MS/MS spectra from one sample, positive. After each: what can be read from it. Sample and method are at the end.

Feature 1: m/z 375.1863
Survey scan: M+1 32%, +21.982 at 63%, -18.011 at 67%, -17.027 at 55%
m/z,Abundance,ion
70.0658,100,C4H8N+
72.0814,88,C4H10N+
84.0450,22,C4H6NO+
84.0813,28,C5H10N+
86.0970,99,C5H12N+
116.0708,19,C5H10NO2+
129.1024,41,C6H13N2O+
132.1020,21,C6H14NO2+
136.0618,28,
143.1180,52,C7H15N2O+
147.0765,18,C5H11N2O3+
147.1128,23,C6H15N2O2+
159.0766,39,C6H11N2O3+
164.0929,28,C6H14NO4+
167.0816,47,C8H11N2O2+
171.1129,44,C8H15N2O2+
185.0922,21,C8H13N2O3+ loss of C7H14N2O4
187.0716,56,C7H11N2O4+ loss of C8H16N2O3
201.1233,32,C9H17N2O3+ loss of C6H10N2O4
205.0822,59,C7H13N2O5+ loss of C8H14N2O2
214.1071,22,C10H16NO4+ loss of C5H11N3O3
244.1655,40,C11H22N3O3+ loss of C4H5NO4
Which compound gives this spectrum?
Ion C15H27N4O7+, likely [M+H]+ of C15H26N4O7; structure open. Elutes at 4.6 min. Collision energy 35.

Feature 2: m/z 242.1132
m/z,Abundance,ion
69.8978,3,
70.0657,5,C4H8N+ loss of C6H8N2O4
72.9585,4,
84.0449,31,C4H6NO+ loss of C6H10N2O3
85.0482,3,
86.0607,14,C4H8NO+ loss of C6H8N2O3
86.0971,12,C5H12N+ loss of C5H4N2O4
110.0715,11,C5H8N3+ loss of C5H8O4
111.9506,3,
125.1074,5,C7H13N2+ loss of C3H3NO4
126.0662,6,C5H8N3O+ loss of C5H8O3
126.0913,3,C7H12NO+ loss of C3H4N2O3
130.0498,9,C5H8NO3+ loss of C5H8N2O
132.0657,12,C5H10NO3+ loss of C5H6N2O
171.1128,9,C8H15N2O2+ loss of C2HNO2
196.1078,27,C9H14N3O2+ loss of CH2O2
197.0923,7,C9H13N2O3+ loss of CH3NO
197.1285,6,
212.1032,4,C9H14N3O3+ loss of CH2O
214.1184,7,C9H16N3O3+ loss of CO
225.0868,20,C10H13N2O4+ loss of NH3
242.1134,100,C10H16N3O4+ precursor
Best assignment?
Ion formula C10H16N3O4+; adduct and structure open. Class: Carboxylic acids and derivatives. Elutes at 4.7 min. Collision energy 35.

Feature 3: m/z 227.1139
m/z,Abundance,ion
110.0716,8,C5H8N3+ loss of C4H7NO3
114.0664,100,C4H8N3O+ loss of C5H7NO2
What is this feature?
Ion C9H15N4O3+, likely [M+H]+ of C9H14N4O3; structure open. Elutes at 4.8 min. Collision energy 35.

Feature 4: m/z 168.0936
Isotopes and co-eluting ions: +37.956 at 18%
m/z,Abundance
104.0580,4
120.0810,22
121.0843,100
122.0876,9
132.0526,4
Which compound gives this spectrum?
Not annotated. Elutes at 4.8 min. Collision energy 35.

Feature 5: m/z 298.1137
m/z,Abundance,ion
86.0970,5,C5H12N+
120.0810,2,
132.1022,5,
136.0619,13,C5H6N5+ loss of C6H10O5
152.0567,100,C5H6N5O+ loss of C6H10O4
What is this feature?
Ion formula C11H16N5O5+; adduct and structure open. Elutes at 4.8 min. Collision energy 35.

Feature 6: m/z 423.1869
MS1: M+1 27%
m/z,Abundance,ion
69.9758,4,
70.0658,9,C4H8N+
72.9002,6,
75.9301,4,
84.0450,67,C4H6NO+
114.0666,25,C4H8N3O+
120.0811,100,C8H10N+
129.0660,20,C5H9N2O2+
130.0500,32,C5H8NO3+
147.0765,7,C5H11N2O3+
166.0864,97,C9H12NO2+
167.0896,5,
195.0765,14,C9H11N2O3+
203.7804,9,
212.1033,9,C9H14N3O3+
213.0871,14,C9H13N2O4+
223.0712,30,C10H11N2O4+
240.0982,19,C10H14N3O4+ loss of C9H13NO3
241.0819,71,C10H13N2O5+ loss of C9H14N2O2
258.1086,51,C10H16N3O5+ loss of C9H11NO2
304.8671,11,
304.8856,5,
What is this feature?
Ion C19H27N4O7+, likely [M+H]+ of C19H26N4O7; structure open. Elutes at 4.9 min. Collision energy 35.
Chance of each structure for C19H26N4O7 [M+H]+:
  Glu-Gln-Phe, NC(=O)CCC(NC(=O)C(N)CCC(=O)O)C(=O)NC(Cc1ccccc1)C(=O)O 30%
  Gln-Glu-Phe, NC(=O)CCC(N)C(=O)NC(CCC(=O)O)C(=O)NC(Cc1ccccc1)C(=O)O 6%
  not listed 64%

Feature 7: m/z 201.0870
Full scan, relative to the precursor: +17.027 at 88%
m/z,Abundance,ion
62.0608,26,C2H8NO+ loss of C6H5NO3
84.0449,3,
84.0815,3,
85.0654,6,C5H9O+ loss of C3H4N2O3
86.0606,7,C4H8NO+ loss of C4H5NO3
90.0554,2,
102.0918,100,C5H12NO+ loss of C3HNO3
123.1171,6,
146.1176,5,
155.0818,4,C7H11N2O2+ loss of CH2O2
173.0922,2,
183.0762,4,C8H11N2O3+ loss of H2O
184.0063,2,
201.0870,14,C8H13N2O4+ precursor
What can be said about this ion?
Ion formula C8H13N2O4+; adduct and structure open. Elutes at 4.9 min. Collision energy 35.

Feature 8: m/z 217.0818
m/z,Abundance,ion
60.0452,3,
70.0658,100,C4H8N+ loss of C4H5NO5
71.0692,2,
84.0450,10,C4H6NO+ loss of C4H7NO4
106.0502,15,C3H8NO3+ loss of C5H5NO2
Annotation?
Ion formula C8H13N2O5+; adduct and structure open. Elutes at 4.9 min. Collision energy 35.
Chance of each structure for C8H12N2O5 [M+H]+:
  O=C1CCC(C(=O)NC(CO)C(=O)O)N1 41%
  not listed 59%

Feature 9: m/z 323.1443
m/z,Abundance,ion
69.0341,5,C4H5O+
85.0289,7,C4H5O2+
110.0717,8,
113.0349,29,C4H5N2O2+
120.0808,6,C8H10N+
122.0603,22,C7H8NO+
127.0392,14,C6H7O3+ loss of C6H16N2O5
152.0710,5,C8H10NO2+ loss of C4H13NO6
154.0863,5,C8H12NO2+ loss of C4H11NO6
161.0921,11,C6H13N2O3+ loss of C6H10O5
168.0654,10,C8H10NO3+ loss of C4H13NO5
170.0813,8,C8H12NO3+ loss of C4H11NO5
188.0916,10,C8H14NO4+ loss of C4H9NO4
193.0974,8,C10H13N2O2+ loss of C2H10O6
195.0052,21,
209.1029,15,C8H17O6+ loss of C4H6N2O2
239.1024,100,C11H15N2O4+ loss of CH8O4
251.1030,5,C12H15N2O4+ loss of H8O4
269.1137,10,C12H17N2O5+ loss of 3 H2O
287.1236,19,C12H19N2O6+ loss of 2 H2O
305.1335,4,
307.0326,10,
Annotation?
Ion C12H23N2O8+, likely [M+H]+ of C12H22N2O8; structure open. Elutes at 4.9 min. Collision energy 35.

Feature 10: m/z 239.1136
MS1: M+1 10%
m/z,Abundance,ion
110.0715,26,C5H8N3+ loss of C5H7NO3
122.0602,6,C7H8NO+ loss of C3H7N3O2
122.0715,22,C6H8N3+ loss of C4H7NO3
134.0713,7,C7H8N3+ loss of C3H7NO3
136.0760,3,
148.0868,5,C8H10N3+ loss of C2H5NO3
150.0662,13,C7H8N3O+ loss of C3H7NO2
165.1387,9,
166.0612,11,C7H8N3O2+ loss of C3H7NO
166.0976,4,
167.0927,44,C7H11N4O+ loss of C3H4O2
178.0610,12,C8H8N3O2+ loss of C2H7NO
180.0768,11,C8H10N3O2+ loss of C2H5NO
193.1083,18,C9H13N4O+ loss of CH2O2
193.1336,34,
195.0876,100,C8H11N4O2+ loss of C2H4O
196.0916,3,
211.1190,4,C9H15N4O2+ loss of CO
212.1282,5,
221.1031,22,C10H13N4O2+ loss of H2O
221.1285,6,
239.1138,98,C10H15N4O3+ precursor
Identity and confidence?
Ion formula C10H15N4O3+; adduct and structure open. Elutes at 4.9 min. Collision energy 35.

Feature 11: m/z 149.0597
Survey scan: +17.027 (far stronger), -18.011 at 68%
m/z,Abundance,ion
56.0502,12,
58.0659,3,
61.0114,3,
72.8964,3,
74.0243,5,
74.0607,3,
79.0548,27,C6H7+ loss of C3H2O2
79.8766,3,
91.0547,5,C7H7+ loss of C2H2O2
93.0704,30,C7H9+ loss of C2O2
102.0554,7,
102.0918,3,
103.0546,100,C8H7+ loss of CH2O2
104.0532,11,
104.0578,4,
107.0495,38,C7H7O+ loss of C2H2O
121.0286,15,C7H5O2+ loss of C2H4
121.0397,2,
121.0650,24,C8H9O+ loss of CO
131.0491,11,C9H7O+ loss of H2O
133.0319,8,
149.0599,18,C9H9O2+ precursor
Which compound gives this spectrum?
Ion C9H9O2+, likely [M+H]+ of C9H8O2; structure open. Elutes at 4.9 min. Collision energy 35.

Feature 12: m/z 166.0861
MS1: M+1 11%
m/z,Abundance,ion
103.0546,3,
120.0810,100,C8H10N+ loss of CH2O2
121.0844,3,
131.0493,3,
166.0863,3,C9H12NO2+ precursor
What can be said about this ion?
Ion formula C9H12NO2+; adduct and structure open. May be an in-source fragment. Elutes at 5.0 min. Collision energy 35.

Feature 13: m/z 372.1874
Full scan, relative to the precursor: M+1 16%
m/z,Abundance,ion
70.0658,56,C4H8N+
127.0868,96,C6H11N2O+
129.0662,8,C5H9N2O2+
129.1024,4,
132.1020,3,
141.1022,8,C7H13N2O+
147.0765,11,C5H11N2O3+
155.0815,100,C7H11N2O2+
156.0851,3,
169.0972,11,C8H13N2O2+
198.1237,9,C9H16N3O2+ loss of C6H10N2O4
203.7705,3,
208.1081,10,C10H14N3O2+ loss of C5H12N2O4
212.1028,5,C9H14N3O3+ loss of C6H12N2O3
218.1134,5,C8H16N3O4+ loss of C7H10N2O2
226.1186,38,C10H16N3O3+ loss of C5H10N2O3
244.1293,9,C10H18N3O4+ loss of C5H8N2O2
255.1448,4,
283.1401,11,C12H19N4O4+ loss of C3H7NO2
315.1661,9,C13H23N4O5+ loss of C2H3NO
354.1762,4,
372.1879,9,C15H26N5O6+ precursor
Which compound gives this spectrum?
Ion C15H26N5O6+, likely [M+H]+ of C15H25N5O6; structure open. Elutes at 5.0 min. Collision energy 35.
Chance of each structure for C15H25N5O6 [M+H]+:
  CC(NC(=O)CNC(=O)C(C)NC(=O)C1CCCN1C(=O)CN)C(=O)O 47%
  not listed 53%

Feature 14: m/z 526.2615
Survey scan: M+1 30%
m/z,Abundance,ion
70.0658,64,C4H8N+
86.0971,7,C5H12N+
110.0716,25,C5H8N3+
115.0870,5,C5H11N2O+
120.0811,5,C8H10N+
127.0867,55,C6H11N2O+
130.0501,10,C5H8NO3+
147.0765,36,C5H11N2O3+
155.0815,48,C7H11N2O2+
208.1080,10,C10H14N3O2+
212.1030,6,C9H14N3O3+
226.1187,11,C10H16N3O3+
227.1035,10,
227.1124,11,C8H19O7+
244.1292,100,C10H18N3O4+
245.1330,5,
255.1452,5,
283.1402,10,
284.1244,5,C12H18N3O5+
301.1505,40,C12H21N4O5+
380.1924,4,
526.2626,17,C22H36N7O8+ precursor
Identity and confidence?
Ion C22H36N7O8+, likely [M+H]+ of C22H35N7O8; structure open. Class: Polypeptides. Elutes at 5.1 min. Collision energy 35.

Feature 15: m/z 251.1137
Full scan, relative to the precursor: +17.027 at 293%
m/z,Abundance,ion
69.9751,4,
70.0658,6,C4H8N+ loss of C7H7N3O3
72.8987,4,
86.0606,4,C4H8NO+ loss of C7H7N3O2
100.0221,5,
105.0341,5,C7H5O+ loss of C4H10N4O2
110.0716,45,C5H8N3+ loss of C6H7NO3
114.0666,24,C4H8N3O+ loss of C7H7NO2
136.0621,5,
160.0871,7,C9H10N3+ loss of C2H5NO3
166.0611,6,C7H8N3O2+ loss of C4H7NO
169.0440,4,
177.1136,6,
178.0975,8,C9H12N3O+ loss of C2H3NO2
178.1342,7,
203.0485,5,
205.1087,7,C10H13N4O+ loss of CH2O2
215.0485,4,
223.1189,5,C10H15N4O2+ loss of CO
223.1550,5,
233.1035,6,C11H13N4O2+ loss of H2O
251.1140,100,C11H15N4O3+ precursor
Annotation?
Ion formula C11H15N4O3+; adduct and structure open. Elutes at 5.1 min. Collision energy 35.
Chance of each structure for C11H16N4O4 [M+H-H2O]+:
  Hydroxyprolyl-Histidine, O=C(O)C(Cc1cnc[nH]1)NC(=O)C1CC(O)CN1 20%
  not listed 80%

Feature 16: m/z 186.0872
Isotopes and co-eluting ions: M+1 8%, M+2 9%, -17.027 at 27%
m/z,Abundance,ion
70.0658,100,C4H8N+ loss of C3H4N2O3
99.0557,14,C4H7N2O+ loss of C3H5NO2
114.0664,2,
116.0708,7,C5H10NO2+ loss of C2H2N2O
127.0503,7,C5H7N2O2+ loss of C2H5NO
169.0607,31,C7H9N2O3+ loss of NH3
Identity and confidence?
Ion formula C7H12N3O3+; adduct and structure open. Elutes at 5.1 min. Collision energy 35.

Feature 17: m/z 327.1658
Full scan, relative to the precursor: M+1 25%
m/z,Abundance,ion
70.0658,44,C4H8N+
110.0715,3,
120.0811,4,
127.0867,100,C6H11N2O+
128.0898,2,
132.0807,3,
155.0815,47,C7H11N2O2+ loss of C7H12N2O3
156.0768,5,C6H10N3O2+ loss of C8H13NO3
166.0865,3,
173.0921,15,C7H13N2O3+ loss of C7H10N2O2
178.0861,2,
202.8127,2,
202.8225,6,
252.1344,3,
264.1228,3,
270.1452,2,
292.1182,5,
304.8619,4,
304.8834,3,
310.1270,3,
327.1674,3,C14H23N4O5+ precursor
Identity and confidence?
Ion C14H23N4O5+, likely [M+H]+ of C14H22N4O5; structure open. Elutes at 5.1 min. Collision energy 35.
Chance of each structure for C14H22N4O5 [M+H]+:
  NCC(=O)N1CCCC1C(=O)N1CCCC1C(=O)NCC(=O)O (in silico) 15%
  not listed 85%

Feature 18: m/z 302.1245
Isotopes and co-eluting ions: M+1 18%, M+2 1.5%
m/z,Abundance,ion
70.0658,3,
120.0810,39,C8H10N+ loss of C6H6N4O3
127.0869,3,
137.0458,100,C5H5N4O+ loss of C9H11NO2
138.0489,2,
155.0814,2,
166.0863,28,C9H12NO2+ loss of C5H4N4O
240.2689,2,
Best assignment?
Formula only (level 4): C14H15N5O3, [M+H]+. Elutes at 5.2 min. Collision energy 35.

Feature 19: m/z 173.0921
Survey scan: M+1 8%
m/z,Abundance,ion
60.0564,5,
70.0658,100,C4H8N+ loss of C3H5NO3
86.0970,27,C5H12N+ loss of C2HNO3
114.0553,8,C5H8NO2+ loss of C2H5NO
116.0709,57,C5H10NO2+ loss of C2H3NO
117.0660,2,
127.0867,8,C6H11N2O+ loss of CH2O2
128.0530,2,
128.0708,3,
132.1019,6,
145.0608,3,
155.0106,3,
155.0814,2,
173.0922,44,C7H13N2O3+ precursor
What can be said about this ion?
Ion formula C7H13N2O3+; adduct and structure open. Elutes at 5.2 min. Collision energy 35.

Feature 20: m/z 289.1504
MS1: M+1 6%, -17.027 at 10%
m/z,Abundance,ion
70.0658,12,C4H8N+
72.0814,57,C4H10N+
87.0559,18,C3H7N2O+
114.0666,17,C4H8N3O+ loss of C7H13NO4
115.0506,10,C4H7N2O2+ loss of C7H14N2O3
118.0866,12,C5H12NO2+ loss of C6H9N3O3
127.0503,97,C5H7N2O2+ loss of C6H14N2O3
129.1024,88,C6H13N2O+ loss of C5H8N2O4
133.0609,70,C4H9N2O3+ loss of C7H12N2O2
141.1023,47,C7H13N2O+ loss of C4H8N2O4
144.0768,10,C5H10N3O2+ loss of C6H11NO3
152.0704,37,C8H10NO2+ loss of C3H11N3O3
155.0452,77,C6H7N2O3+ loss of C5H14N2O2
157.0973,16,C7H13N2O2+ loss of C4H8N2O3
169.0972,88,C8H13N2O2+ loss of C3H8N2O3
172.0716,80,C6H10N3O3+ loss of C5H11NO2
176.0919,18,C7H14NO4+ loss of C4H7N3O
181.0973,24,C9H13N2O2+ loss of C2H8N2O3
198.0763,21,C9H12NO4+ loss of C2H9N3O
209.0928,11,C10H13N2O3+ loss of CH8N2O2
215.1027,11,C9H15N2O4+ loss of C2H6N2O
226.1186,100,C10H16N3O3+ loss of CH5NO2
What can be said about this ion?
Ion C11H21N4O5+, likely [M+H]+ of C11H20N4O5; structure open. Elutes at 5.2 min. Collision energy 35.
Chance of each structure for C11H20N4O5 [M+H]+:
  Gly-Asn-Val, CC(C)C(NC(=O)C(CC(N)=O)NC(=O)CN)C(=O)O 49%
  not listed 51%

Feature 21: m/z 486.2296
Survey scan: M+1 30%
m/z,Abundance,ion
70.0658,100,C4H8N+
86.0969,7,C5H12N+
110.0717,7,C5H8N3+
115.0871,9,C5H11N2O+
127.0868,33,C6H11N2O+
133.0607,10,C4H9N2O3+
141.1023,21,C7H13N2O+
155.0816,39,C7H11N2O2+
156.0768,11,C6H10N3O2+
169.0973,25,C8H13N2O2+
171.0767,10,C7H11N2O3+
187.1079,26,C8H15N2O3+
190.0817,9,
226.1186,46,C10H16N3O3+
244.1291,22,C10H18N3O4+
269.1607,18,
283.1401,5,
297.1564,9,C13H21N4O4+ loss of C6H11N3O4
341.1453,8,
354.1774,8,C15H24N5O5+ loss of C4H8N2O3
357.1773,14,C15H25N4O6+ loss of C4H7N3O2
358.1717,26,
What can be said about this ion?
Ion C19H32N7O8+, likely [M+H]+ of C19H31N7O8; structure open. Class: Polypeptides. Elutes at 5.2 min. Collision energy 35.
Chance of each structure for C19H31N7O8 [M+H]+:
  CC(N)C(=O)NCC(=O)N1CCCC1C(=O)NC(C)C(=O)NCC(=O)NC(CC(N)=O)C(=O)O (in silico) 11%
  not listed 89%

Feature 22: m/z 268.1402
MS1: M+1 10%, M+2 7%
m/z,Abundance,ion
86.0970,11,C5H12N+ loss of C6H6N4O3
132.1021,9,C6H14NO2+ loss of C5H4N4O
136.0619,5,C5H6N5+ loss of C6H12O3
137.0459,100,C5H5N4O+ loss of C6H13NO2
Annotation?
Ion C11H18N5O3+, likely [M+H]+ of C11H17N5O3; structure open. Elutes at 5.3 min. Collision energy 35.

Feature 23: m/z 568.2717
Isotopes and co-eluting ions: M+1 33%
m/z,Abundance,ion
70.0658,82,C4H8N+
86.0607,6,C4H8NO+
127.0868,100,C6H11N2O+
141.1022,6,C7H13N2O+
143.0817,4,C6H11N2O2+
155.0816,50,C7H11N2O2+
169.0972,12,C8H13N2O2+
171.0763,13,C7H11N2O3+
228.0975,5,C9H14N3O4+
229.1186,7,C10H17N2O4+
244.1291,36,C10H18N3O4+
250.1185,11,C12H16N3O3+
268.1291,12,C12H18N3O4+
286.1396,4,C12H20N3O5+
301.1505,4,
325.1506,10,
339.1661,7,
414.1981,26,C17H28N5O7+ loss of C7H10N2O2
415.2016,4,
493.2410,7,C22H33N6O7+ loss of C2H5NO2
511.2502,9,
568.2733,9,C24H38N7O9+ precursor
Best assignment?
Ion C24H38N7O9+, likely [M+H]+ of C24H37N7O9; structure open. Elutes at 5.3 min. Collision energy 35.

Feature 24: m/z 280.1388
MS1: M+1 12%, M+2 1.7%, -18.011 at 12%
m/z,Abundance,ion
72.0815,22,C4H10N+
84.0814,9,C5H10N+ loss of C6H12O7
97.0288,10,C5H5O2+ loss of C6H17NO5
102.0919,4,C5H12NO+ loss of C6H10O6
112.0396,4,
114.0915,4,C6H12NO+ loss of C5H10O6
118.0865,22,C5H12NO2+ loss of C6H10O5
120.0810,13,
127.0393,10,
130.0864,18,C6H12NO2+ loss of C5H10O5
143.0578,7,
149.0234,24,
150.0914,4,C9H12NO+ loss of C2H10O6
161.0683,7,
196.0971,10,C10H14NO3+ loss of CH8O4
198.1126,29,C10H16NO3+ loss of CH6O4
216.1231,98,C10H18NO4+ loss of CH2O2 + H2O
234.1336,13,C10H20NO5+ loss of CH2O2
244.1180,82,C11H18NO5+ loss of 2 H2O
245.1219,4,
262.1285,100,C11H20NO6+ loss of H2O
263.1316,4,
Identity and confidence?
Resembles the [M+H]+ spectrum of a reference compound (CC(C)(C)C(N)C(=O)OCC(=O)C(O)C(O)C(O)CO, m/z 294.1547); the precursor differs by -CH2. 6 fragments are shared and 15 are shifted. So [M+H]+ of C11H21NO7. Treat the relationship as a lead only. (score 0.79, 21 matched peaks). Elutes at 5.3 min. Collision energy 35.

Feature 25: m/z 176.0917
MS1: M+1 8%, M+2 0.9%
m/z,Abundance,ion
74.0607,2,
84.0450,11,C4H6NO+ loss of C3H8O3
85.0291,5,C4H5O2+ loss of C3H9NO2
88.0398,5,
112.0760,100,C6H10NO+ loss of CH2O2 + H2O
113.0794,2,
130.0499,4,C5H8NO3+ loss of C2H6O
130.0864,100,C6H12NO2+ loss of CH2O2
131.0341,3,C5H7O4+ loss of C2H7N
133.0610,3,
158.0448,3,
158.0812,41,C7H12NO3+ loss of H2O
176.0918,64,C7H14NO4+ precursor
Best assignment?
[M+H]+ of C7H13NO4; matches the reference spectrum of CCNC(CCC(=O)O)C(=O)O. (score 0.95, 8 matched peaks). Elutes at 5.3 min. Collision energy 35.

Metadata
Species: Bacteroides fragilis
Acquired on: Thermo Q-Exactive HF
Preparation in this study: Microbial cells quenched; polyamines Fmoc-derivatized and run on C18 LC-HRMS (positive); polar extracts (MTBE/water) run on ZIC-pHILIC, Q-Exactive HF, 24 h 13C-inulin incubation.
Sample: treatment: 13C-labelled inulin tracer; material: microbial cells; time: 24 h; method: HILIC-HRMS; strain: ATCC 25285
Data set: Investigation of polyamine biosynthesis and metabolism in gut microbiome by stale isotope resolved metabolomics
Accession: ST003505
